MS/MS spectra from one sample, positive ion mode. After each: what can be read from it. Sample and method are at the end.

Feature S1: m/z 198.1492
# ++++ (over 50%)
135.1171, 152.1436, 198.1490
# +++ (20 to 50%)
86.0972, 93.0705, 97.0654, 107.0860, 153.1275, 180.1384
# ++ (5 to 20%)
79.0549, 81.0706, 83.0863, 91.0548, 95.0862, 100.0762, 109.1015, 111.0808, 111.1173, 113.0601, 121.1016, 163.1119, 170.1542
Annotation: Composition C11H20NO2+; not identified further. (p = 1.00). Retention time: 3.8 min.
Peak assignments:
- 79.0549: C6H7+
- 81.0706: C6H9+
- 83.0863: C6H11+
- 86.0972: C5H12N+
- 91.0548: C7H7+
- 93.0705: C7H9+
- 95.0862: C7H11+
- 97.0654: C6H9O+
- 100.0762: C5H10NO+
- 107.0860: C8H11+
- 109.1015: C8H13+
- 111.0808: C7H11O+
- 111.1173: C8H15+
- 113.0601: C6H9O2+
- 121.1016: C9H13+
- 135.1171: C10H15+
- 152.1436: C10H18N+
- 153.1275: C10H17O+
- 163.1119: C11H15O+
- 170.1542: C10H20NO+
- 180.1384: C11H18NO+
- 198.1490: precursor

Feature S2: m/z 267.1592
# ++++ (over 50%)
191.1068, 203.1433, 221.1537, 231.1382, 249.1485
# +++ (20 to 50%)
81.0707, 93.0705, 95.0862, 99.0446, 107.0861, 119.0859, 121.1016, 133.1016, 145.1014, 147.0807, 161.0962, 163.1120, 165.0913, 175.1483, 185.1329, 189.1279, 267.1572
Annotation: Composition C15H23O4+; not identified further. Likely class: Prenol lipids. (p = 1.00). Retention time: 3.9 min.
Peak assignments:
- 81.0707: C6H9+
- 93.0705: C7H9+
- 95.0862: C7H11+
- 99.0446: C5H7O2+
- 107.0861: C8H11+
- 119.0859: C9H11+
- 121.1016: C9H13+
- 133.1016: C10H13+
- 145.1014: C11H13+
- 147.0807: C10H11O+
- 161.0962: C11H13O+
- 163.1120: C11H15O+
- 165.0913: C10H13O2+
- 175.1483: C13H19+
- 185.1329: C14H17+
- 189.1279: C13H17O+
- 191.1068: C12H15O2+
- 203.1433: C14H19O+
- 221.1537: C14H21O2+
- 231.1382: C15H19O2+
- 249.1485: C15H21O3+
- 267.1572: precursor

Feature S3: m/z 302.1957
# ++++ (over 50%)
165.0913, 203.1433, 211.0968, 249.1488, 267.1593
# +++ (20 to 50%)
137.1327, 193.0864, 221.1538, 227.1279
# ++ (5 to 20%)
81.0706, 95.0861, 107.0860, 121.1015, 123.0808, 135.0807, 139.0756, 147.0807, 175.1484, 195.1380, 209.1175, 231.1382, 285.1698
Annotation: Ion C15H28NO5+, likely [M+NH4]+ of C15H24O5; structure open. (p = 0.97). Retention time: 3.9 min.
Peak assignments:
- 81.0706: C6H9+
- 95.0861: C7H11+
- 107.0860: C8H11+
- 121.1015: C9H13+
- 123.0808: C8H11O+
- 135.0807: C9H11O+
- 137.1327: C10H17+
- 139.0756: C8H11O2+
- 147.0807: C10H11O+
- 165.0913: C10H13O2+
- 175.1484: C13H19+
- 195.1380: C12H19O2+
- 203.1433: C14H19O+
- 209.1175: C12H17O3+
- 221.1538: C14H21O2+
- 227.1279: C12H19O4+
- 231.1382: C15H19O2+
- 249.1488: C15H21O3+
- 267.1593: C15H23O4+
- 285.1698: C15H25O5+

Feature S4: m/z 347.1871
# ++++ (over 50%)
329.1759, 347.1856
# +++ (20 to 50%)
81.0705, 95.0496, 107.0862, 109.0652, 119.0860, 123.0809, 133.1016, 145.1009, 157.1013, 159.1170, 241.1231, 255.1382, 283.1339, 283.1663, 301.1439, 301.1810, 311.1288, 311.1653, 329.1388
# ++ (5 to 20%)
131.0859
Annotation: Composition C20H27O5+; not identified further. (p = 1.00). Retention time: 3.9 min.
Peak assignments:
- 81.0705: C6H9+
- 95.0496: C6H7O+
- 107.0862: C8H11+
- 109.0652: C7H9O+
- 119.0860: C9H11+
- 123.0809: C8H11O+
- 131.0859: C10H11+
- 133.1016: C10H13+
- 145.1009: C11H13+
- 157.1013: C12H13+
- 159.1170: C12H15+
- 241.1231: C16H17O2+
- 255.1382: C17H19O2+
- 283.1339: C18H19O3+
- 301.1439: C18H21O4+
- 301.1810: C19H25O3+
- 311.1653: C20H23O3+
- 329.1759: C20H25O4+
- 347.1856: precursor

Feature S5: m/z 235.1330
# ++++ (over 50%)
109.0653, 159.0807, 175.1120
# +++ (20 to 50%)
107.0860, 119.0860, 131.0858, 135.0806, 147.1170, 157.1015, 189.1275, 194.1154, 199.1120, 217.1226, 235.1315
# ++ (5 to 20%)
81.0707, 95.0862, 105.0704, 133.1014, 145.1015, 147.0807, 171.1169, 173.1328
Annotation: Composition C14H19O3+; not identified further. (p = 1.00). Retention time: 3.9 min.
Peak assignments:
- 81.0707: C6H9+
- 95.0862: C7H11+
- 105.0704: C8H9+
- 107.0860: C8H11+
- 109.0653: C7H9O+
- 119.0860: C9H11+
- 131.0858: C10H11+
- 133.1014: C10H13+
- 135.0806: C9H11O+
- 145.1015: C11H13+
- 147.0807: C10H11O+
- 147.1170: C11H15+
- 157.1015: C12H13+
- 159.0807: C11H11O+
- 171.1169: C13H15+
- 173.1328: C13H17+
- 175.1120: C12H15O+
- 189.1275: C13H17O+
- 199.1120: C14H15O+
- 217.1226: C14H17O2+
- 235.1315: precursor

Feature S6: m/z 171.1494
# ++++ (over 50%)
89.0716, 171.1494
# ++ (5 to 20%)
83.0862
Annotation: Ion C9H19N2O+, likely [M+H]+ of C9H18N2O; structure open. (p = 0.94). Retention time: 3.9 min.
Peak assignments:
- 83.0862: C6H11+
- 89.0716: C3H9N2O+
- 171.1494: precursor
Structure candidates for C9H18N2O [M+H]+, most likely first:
- 2-amino-N-cyclohexylpropanamide, CC(N)C(=O)NC1CCCCC1 (7%)
- 2-(methylamino)-N-(1-methylcyclopentyl)acetamide, CNCC(=O)NC1(C)CCCC1 (4%)
- 1-Cyclohexyl-3-ethylurea, CCNC(=O)NC1CCCCC1 (4%)
- not listed (85%)

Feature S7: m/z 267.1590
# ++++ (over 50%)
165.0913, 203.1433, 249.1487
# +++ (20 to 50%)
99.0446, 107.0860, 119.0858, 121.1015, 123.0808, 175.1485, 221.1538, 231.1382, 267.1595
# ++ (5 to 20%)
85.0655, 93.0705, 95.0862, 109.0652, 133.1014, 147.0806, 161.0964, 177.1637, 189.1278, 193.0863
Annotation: Composition C15H23O4+; not identified further. Likely class: Prenol lipids. (p = 1.00). Retention time: 4.0 min.
Peak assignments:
- 85.0655: C5H9O+
- 93.0705: C7H9+
- 95.0862: C7H11+
- 99.0446: C5H7O2+
- 107.0860: C8H11+
- 109.0652: C7H9O+
- 119.0858: C9H11+
- 121.1015: C9H13+
- 123.0808: C8H11O+
- 133.1014: C10H13+
- 147.0806: C10H11O+
- 161.0964: C11H13O+
- 165.0913: C10H13O2+
- 175.1485: C13H19+
- 177.1637: C13H21+
- 189.1278: C13H17O+
- 193.0863: C11H13O3+
- 203.1433: C14H19O+
- 221.1538: C14H21O2+
- 231.1382: C15H19O2+
- 249.1487: C15H21O3+
- 267.1595: precursor

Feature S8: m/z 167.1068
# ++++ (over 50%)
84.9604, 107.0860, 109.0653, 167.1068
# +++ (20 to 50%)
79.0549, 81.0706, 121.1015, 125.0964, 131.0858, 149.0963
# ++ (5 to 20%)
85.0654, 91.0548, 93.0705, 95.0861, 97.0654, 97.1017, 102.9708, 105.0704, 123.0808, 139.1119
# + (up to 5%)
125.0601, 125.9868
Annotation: Composition C10H15O2+; not identified further. (p = 1.00). Retention time: 4.0 min.
Peak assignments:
- 79.0549: C6H7+
- 81.0706: C6H9+
- 85.0654: C5H9O+
- 91.0548: C7H7+
- 93.0705: C7H9+
- 95.0861: C7H11+
- 97.0654: C6H9O+
- 97.1017: C7H13+
- 105.0704: C8H9+
- 107.0860: C8H11+
- 109.0653: C7H9O+
- 121.1015: C9H13+
- 123.0808: C8H11O+
- 125.0964: C8H13O+
- 131.0858: C10H11+
- 139.1119: C9H15O+
- 149.0963: C10H13O+
- 167.1068: precursor

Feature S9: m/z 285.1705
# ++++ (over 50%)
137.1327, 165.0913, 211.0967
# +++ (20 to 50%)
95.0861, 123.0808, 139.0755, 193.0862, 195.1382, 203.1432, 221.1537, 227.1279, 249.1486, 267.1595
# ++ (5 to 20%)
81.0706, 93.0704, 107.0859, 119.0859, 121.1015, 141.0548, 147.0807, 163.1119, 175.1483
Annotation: Ion C15H25O5+, likely [M+H]+ of C15H24O5; structure open. (p = 0.93). Retention time: 4.0 min.
Peak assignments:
- 81.0706: C6H9+
- 93.0704: C7H9+
- 95.0861: C7H11+
- 107.0859: C8H11+
- 119.0859: C9H11+
- 121.1015: C9H13+
- 123.0808: C8H11O+
- 137.1327: C10H17+
- 139.0755: C8H11O2+
- 141.0548: C7H9O3+
- 147.0807: C10H11O+
- 163.1119: C11H15O+
- 165.0913: C10H13O2+
- 175.1483: C13H19+
- 195.1382: C12H19O2+
- 203.1432: C14H19O+
- 211.0967: C11H15O4+
- 221.1537: C14H21O2+
- 227.1279: C12H19O4+
- 249.1486: C15H21O3+
- 267.1595: C15H23O4+

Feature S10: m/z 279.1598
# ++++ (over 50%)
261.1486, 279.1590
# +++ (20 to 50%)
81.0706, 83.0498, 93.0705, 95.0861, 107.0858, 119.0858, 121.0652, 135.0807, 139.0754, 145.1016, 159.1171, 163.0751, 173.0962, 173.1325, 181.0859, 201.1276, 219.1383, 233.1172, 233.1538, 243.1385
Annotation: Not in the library, but it fragments like parthenolide (C=C1C(=O)OC2C1CCC(C)=CCCC1(C)OC21) offset by +30.0106 = +CH2O. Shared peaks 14, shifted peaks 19. Formula C16H22O4, [M+H]+. The link is tentative. Retention time: 4.0 min.
Peak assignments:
- 81.0706: C6H9+
- 93.0705: C7H9+
- 95.0861: C7H11+
- 107.0858: C8H11+
- 119.0858: C9H11+
- 121.0652: C8H9O+
- 135.0807: C9H11O+
- 139.0754: C8H11O2+
- 145.1016: C11H13+
- 159.1171: C12H15+
- 163.0751: C10H11O2+
- 173.0962: C12H13O+
- 181.0859: C10H13O3+
- 201.1276: C14H17O+
- 219.1383: C14H19O2+
- 233.1172: C14H17O3+
- 233.1538: C15H21O2+
- 243.1385: C16H19O2+
- 261.1486: C16H21O3+
- 279.1590: precursor

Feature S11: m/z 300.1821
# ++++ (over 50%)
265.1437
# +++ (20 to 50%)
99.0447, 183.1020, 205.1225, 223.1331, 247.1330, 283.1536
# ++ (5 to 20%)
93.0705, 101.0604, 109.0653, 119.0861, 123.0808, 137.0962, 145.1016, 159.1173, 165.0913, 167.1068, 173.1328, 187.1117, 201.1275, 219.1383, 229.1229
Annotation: Ion C15H26NO5+, likely [M+NH4]+ of C15H22O5; structure open. (p = 0.97). Retention time: 4.0 min.
Peak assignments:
- 93.0705: C7H9+
- 99.0447: C5H7O2+
- 101.0604: C5H9O2+
- 109.0653: C7H9O+
- 119.0861: C9H11+
- 123.0808: C8H11O+
- 137.0962: C9H13O+
- 145.1016: C11H13+
- 159.1173: C12H15+
- 165.0913: C10H13O2+
- 167.1068: C10H15O2+
- 173.1328: C13H17+
- 183.1020: C10H15O3+
- 187.1117: C13H15O+
- 201.1275: C14H17O+
- 205.1225: C13H17O2+
- 219.1383: C14H19O2+
- 223.1331: C13H19O3+
- 229.1229: C15H17O2+
- 247.1330: C15H19O3+
- 265.1437: C15H21O4+

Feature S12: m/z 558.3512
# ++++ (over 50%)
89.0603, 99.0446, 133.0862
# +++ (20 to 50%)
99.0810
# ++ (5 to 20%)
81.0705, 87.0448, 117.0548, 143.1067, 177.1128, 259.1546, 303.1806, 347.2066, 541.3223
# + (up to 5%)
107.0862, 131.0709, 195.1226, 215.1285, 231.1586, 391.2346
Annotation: Ion C25H52NO12+, likely [M+NH4]+ of C25H48O12; structure open. (p = 0.99). Retention time: 4.0 min.
Peak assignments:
- 81.0705: C6H9+
- 87.0448: C4H7O2+
- 89.0603: C4H9O2+
- 99.0446: C5H7O2+
- 99.0810: C6H11O+
- 117.0548: C5H9O3+
- 133.0862: C6H13O3+
- 143.1067: C8H15O2+
- 177.1128: C8H17O4+
- 259.1546: C13H23O5+
- 303.1806: C15H27O6+
- 541.3223: C25H49O12+

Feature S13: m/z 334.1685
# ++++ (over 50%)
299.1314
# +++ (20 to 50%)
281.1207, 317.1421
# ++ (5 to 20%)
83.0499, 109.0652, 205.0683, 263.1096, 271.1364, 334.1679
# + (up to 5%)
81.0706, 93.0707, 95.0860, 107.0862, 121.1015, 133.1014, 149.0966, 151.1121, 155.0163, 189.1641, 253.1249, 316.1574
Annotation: Ion C15H28NO5S+, likely [M+NH4]+ of C15H24O5S; structure open. (p = 0.97). Retention time: 4.0 min.
Peak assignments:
- 83.0499: C5H7O+
- 93.0707: C7H9+
- 109.0652: C7H9O+
- 133.1014: C10H13+
- 149.0966: C10H13O+
- 205.0683: C12H13OS+
- 271.1364: C14H23O3S+
- 281.1207: C15H21O3S+
- 299.1314: C15H23O4S+
- 317.1421: C15H25O5S+
- 334.1679: precursor

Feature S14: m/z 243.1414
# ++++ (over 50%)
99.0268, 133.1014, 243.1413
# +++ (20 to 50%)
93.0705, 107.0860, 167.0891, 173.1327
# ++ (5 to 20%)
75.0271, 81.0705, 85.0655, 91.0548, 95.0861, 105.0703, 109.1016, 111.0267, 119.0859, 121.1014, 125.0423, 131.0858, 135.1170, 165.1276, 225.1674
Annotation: Composition C13H23O2S+; not identified further. (p = 0.94). Retention time: 4.1 min.
Peak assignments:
- 75.0271: C3H7S+
- 81.0705: C6H9+
- 85.0655: C5H9O+
- 91.0548: C7H7+
- 93.0705: C7H9+
- 95.0861: C7H11+
- 99.0268: C5H7S+
- 105.0703: C8H9+
- 107.0860: C8H11+
- 109.1016: C8H13+
- 111.0267: C6H7S+
- 119.0859: C9H11+
- 121.1014: C9H13+
- 125.0423: C7H9S+
- 131.0858: C10H11+
- 133.1014: C10H13+
- 135.1170: C10H15+
- 165.1276: C11H17O+
- 167.0891: C10H15S+
- 173.1327: C13H17+
- 243.1413: precursor

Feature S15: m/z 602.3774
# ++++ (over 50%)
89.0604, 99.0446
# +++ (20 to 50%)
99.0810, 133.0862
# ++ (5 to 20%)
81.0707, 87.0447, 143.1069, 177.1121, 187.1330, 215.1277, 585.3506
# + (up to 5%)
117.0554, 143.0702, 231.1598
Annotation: Ion C27H56NO13+, likely [M+NH4]+ of C27H52O13; structure open. (p = 0.99). Retention time: 4.1 min.
Peak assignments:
- 81.0707: C6H9+
- 87.0447: C4H7O2+
- 89.0604: C4H9O2+
- 99.0446: C5H7O2+
- 99.0810: C6H11O+
- 117.0554: C5H9O3+
- 133.0862: C6H13O3+
- 143.0702: C7H11O3+
- 143.1069: C8H15O2+
- 177.1121: C8H17O4+
- 187.1330: C10H19O3+
- 215.1277: C11H19O4+
- 585.3506: C27H53O13+

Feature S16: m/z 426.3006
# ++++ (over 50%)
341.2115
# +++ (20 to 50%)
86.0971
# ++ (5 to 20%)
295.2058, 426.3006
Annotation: Ion C27H40NO3+, likely [M+H]+ of C27H39NO3; structure open. (p = 0.78). Retention time: 4.1 min.
Peak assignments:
- 86.0971: C5H12N+
- 295.2058: C21H27O+
- 341.2115: C22H29O3+
- 426.3006: precursor

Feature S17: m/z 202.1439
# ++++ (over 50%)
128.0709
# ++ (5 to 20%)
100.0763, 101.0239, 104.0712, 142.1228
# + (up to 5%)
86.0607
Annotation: Ion C10H20NO3+, likely [M+H]+ of C10H19NO3; structure open. Likely class: Fatty Acyls. (p = 0.86). Retention time: 4.1 min.
Peak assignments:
- 86.0607: C4H8NO+
- 100.0763: C5H10NO+
- 101.0239: C4H5O3+
- 104.0712: C4H10NO2+
- 128.0709: C6H10NO2+
- 142.1228: C8H16NO+

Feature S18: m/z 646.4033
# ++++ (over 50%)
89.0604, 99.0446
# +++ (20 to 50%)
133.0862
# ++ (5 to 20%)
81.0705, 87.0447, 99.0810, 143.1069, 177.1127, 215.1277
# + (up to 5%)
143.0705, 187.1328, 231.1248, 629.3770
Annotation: Ion C29H60NO14+, likely [M+NH4]+ of C29H56O14; structure open. Likely class: Carboxylic acids and derivatives. (p = 0.99). Retention time: 4.1 min.
Peak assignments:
- 81.0705: C6H9+
- 87.0447: C4H7O2+
- 89.0604: C4H9O2+
- 99.0446: C5H7O2+
- 99.0810: C6H11O+
- 133.0862: C6H13O3+
- 143.0705: C7H11O3+
- 143.1069: C8H15O2+
- 177.1127: C8H17O4+
- 187.1328: C10H19O3+
Structure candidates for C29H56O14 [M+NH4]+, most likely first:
- C#CCOCCOCCOCCOCCOCCOCCOCCOCCOCCOCCOCCOCCOCCO (21%)
- not listed (79%)

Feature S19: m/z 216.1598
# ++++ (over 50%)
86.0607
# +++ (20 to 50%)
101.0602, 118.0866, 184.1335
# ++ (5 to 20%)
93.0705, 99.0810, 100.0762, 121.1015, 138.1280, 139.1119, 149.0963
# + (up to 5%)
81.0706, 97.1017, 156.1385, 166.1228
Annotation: Ion C11H22NO3+, likely [M+H]+ of C11H21NO3; structure open. Likely class: Carboxylic acids and derivatives. (p = 0.96). Retention time: 4.1 min.
Peak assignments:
- 81.0706: C6H9+
- 86.0607: C4H8NO+
- 93.0705: C7H9+
- 99.0810: C6H11O+
- 100.0762: C5H10NO+
- 101.0602: C5H9O2+
- 118.0866: C5H12NO2+
- 121.1015: C9H13+
- 138.1280: C9H16N+
- 139.1119: C9H15O+
- 149.0963: C10H13O+
- 156.1385: C9H18NO+
- 166.1228: C10H16NO+
- 184.1335: C10H18NO2+
Structure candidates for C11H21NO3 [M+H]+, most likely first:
- Val-C6:0, CCCCCC(=O)NC(C(=O)O)C(C)C (16%)
- not listed (84%)

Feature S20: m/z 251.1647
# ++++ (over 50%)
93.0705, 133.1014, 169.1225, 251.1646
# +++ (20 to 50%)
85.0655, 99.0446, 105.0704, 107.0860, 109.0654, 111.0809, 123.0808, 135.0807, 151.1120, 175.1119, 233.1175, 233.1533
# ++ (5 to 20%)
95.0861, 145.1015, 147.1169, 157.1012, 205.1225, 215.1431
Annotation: Composition C15H23O3+; not identified further. (p = 1.00). Retention time: 4.1 min.
Peak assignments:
- 85.0655: C5H9O+
- 93.0705: C7H9+
- 95.0861: C7H11+
- 99.0446: C5H7O2+
- 105.0704: C8H9+
- 107.0860: C8H11+
- 109.0654: C7H9O+
- 111.0809: C7H11O+
- 123.0808: C8H11O+
- 133.1014: C10H13+
- 135.0807: C9H11O+
- 145.1015: C11H13+
- 147.1169: C11H15+
- 151.1120: C10H15O+
- 157.1012: C12H13+
- 169.1225: C10H17O2+
- 175.1119: C12H15O+
- 205.1225: C13H17O2+
- 215.1431: C15H19O+
- 251.1646: precursor

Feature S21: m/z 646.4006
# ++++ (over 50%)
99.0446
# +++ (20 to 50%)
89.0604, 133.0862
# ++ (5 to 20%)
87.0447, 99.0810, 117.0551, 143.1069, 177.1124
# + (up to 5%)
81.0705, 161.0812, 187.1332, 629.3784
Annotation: Ion C29H60NO14+, likely [M+NH4]+ of C29H56O14; structure open. Likely class: Carboxylic acids and derivatives. (p = 0.99). Retention time: 4.1 min.
Peak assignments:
- 81.0705: C6H9+
- 87.0447: C4H7O2+
- 89.0604: C4H9O2+
- 99.0446: C5H7O2+
- 99.0810: C6H11O+
- 117.0551: C5H9O3+
- 133.0862: C6H13O3+
- 143.1069: C8H15O2+
- 177.1124: C8H17O4+
Structure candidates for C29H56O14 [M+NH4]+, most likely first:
- C#CCOCCOCCOCCOCCOCCOCCOCCOCCOCCOCCOCCOCCOCCO (21%)
- not listed (79%)

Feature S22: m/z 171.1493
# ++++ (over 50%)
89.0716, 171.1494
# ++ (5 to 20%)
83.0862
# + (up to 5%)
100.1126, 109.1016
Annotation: Ion C9H19N2O+, likely [M+H]+ of C9H18N2O; structure open. (p = 0.92). Retention time: 4.1 min.
Peak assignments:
- 83.0862: C6H11+
- 89.0716: C3H9N2O+
- 100.1126: C6H14N+
- 171.1494: precursor
Structure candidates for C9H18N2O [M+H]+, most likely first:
- 2-amino-N-cyclohexylpropanamide, CC(N)C(=O)NC1CCCCC1 (6%)
- 2-(methylamino)-N-(1-methylcyclopentyl)acetamide, CNCC(=O)NC1(C)CCCC1 (4%)
- 1-Cyclohexyl-3-ethylurea, CCNC(=O)NC1CCCCC1 (4%)
- not listed (86%)

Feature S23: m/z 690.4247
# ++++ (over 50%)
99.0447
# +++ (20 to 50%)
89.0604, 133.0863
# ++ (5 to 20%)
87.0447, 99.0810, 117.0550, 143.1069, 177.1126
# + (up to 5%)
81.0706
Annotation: Ion C31H64NO15+, likely [M+NH4]+ of C31H60O15; structure open. Likely class: Organooxygen compounds. (p = 0.99). Retention time: 4.1 min.
Peak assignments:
- 81.0706: C6H9+
- 87.0447: C4H7O2+
- 89.0604: C4H9O2+
- 99.0447: C5H7O2+
- 99.0810: C6H11O+
- 117.0550: C5H9O3+
- 133.0863: C6H13O3+
- 143.1069: C8H15O2+
- 177.1126: C8H17O4+
Structure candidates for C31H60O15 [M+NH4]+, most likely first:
- C#CCOCCOCCOCCOCCOCCOCCOCCOCCOCCOCCOCCOCCOCCOCCO (19%)
- C=CC(=O)OCCOCCOCCOCCOCCOCCOCCOCCOCCOCCOCCOCCOCCOCC (6%)
- not listed (75%)

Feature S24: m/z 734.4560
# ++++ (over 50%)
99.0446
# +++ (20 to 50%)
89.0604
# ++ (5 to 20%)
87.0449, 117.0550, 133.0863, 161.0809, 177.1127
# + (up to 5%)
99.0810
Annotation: Ion C33H68NO16+, likely [M+NH4]+ of C33H64O16; structure open. (p = 0.95). Retention time: 4.2 min.
Peak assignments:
- 87.0449: C4H7O2+
- 89.0604: C4H9O2+
- 99.0446: C5H7O2+
- 99.0810: C6H11O+
- 117.0550: C5H9O3+
- 133.0863: C6H13O3+
- 161.0809: C7H13O4+
- 177.1127: C8H17O4+

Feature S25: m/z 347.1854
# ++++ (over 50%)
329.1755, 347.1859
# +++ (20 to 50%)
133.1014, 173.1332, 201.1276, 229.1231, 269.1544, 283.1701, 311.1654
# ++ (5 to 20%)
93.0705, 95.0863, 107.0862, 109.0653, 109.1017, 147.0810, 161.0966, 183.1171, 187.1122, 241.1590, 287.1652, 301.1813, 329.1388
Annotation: Composition C20H27O5+; not identified further. (p = 1.00). Retention time: 4.2 min.
Peak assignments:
- 93.0705: C7H9+
- 95.0863: C7H11+
- 107.0862: C8H11+
- 109.0653: C7H9O+
- 109.1017: C8H13+
- 133.1014: C10H13+
- 147.0810: C10H11O+
- 161.0966: C11H13O+
- 173.1332: C13H17+
- 183.1171: C14H15+
- 187.1122: C13H15O+
- 201.1276: C14H17O+
- 229.1231: C15H17O2+
- 241.1590: C17H21O+
- 269.1544: C18H21O2+
- 283.1701: C19H23O2+
- 287.1652: C18H23O3+
- 301.1813: C19H25O3+
- 311.1654: C20H23O3+
- 329.1755: C20H25O4+
- 347.1859: precursor

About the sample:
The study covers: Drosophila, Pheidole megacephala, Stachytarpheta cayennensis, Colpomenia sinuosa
Acquired on: Q Exactive
Method: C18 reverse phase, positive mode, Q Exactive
Extract: methanol (100%)
Material: seawater dissolved organic matter
Latitude and longitude as deposited: 21.64 N, 158.07 W
Study: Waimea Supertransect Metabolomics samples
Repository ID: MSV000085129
